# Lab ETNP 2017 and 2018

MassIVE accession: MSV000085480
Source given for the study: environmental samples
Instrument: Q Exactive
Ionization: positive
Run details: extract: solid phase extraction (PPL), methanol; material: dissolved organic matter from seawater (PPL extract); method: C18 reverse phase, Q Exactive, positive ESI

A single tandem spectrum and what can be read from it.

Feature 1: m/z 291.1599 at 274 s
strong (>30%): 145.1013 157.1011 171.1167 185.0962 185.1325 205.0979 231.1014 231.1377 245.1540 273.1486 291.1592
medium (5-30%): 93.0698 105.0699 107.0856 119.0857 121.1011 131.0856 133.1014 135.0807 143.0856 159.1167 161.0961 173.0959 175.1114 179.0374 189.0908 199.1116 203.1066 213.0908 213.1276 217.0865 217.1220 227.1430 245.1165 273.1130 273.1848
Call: Main product ions: 273.1486 C17H21O3+, 231.1377 C15H19O2+, 171.1167 C13H15+, 157.1011 C12H13+. Composition C17H23O4+; not identified further. Estimated probability 1.00.
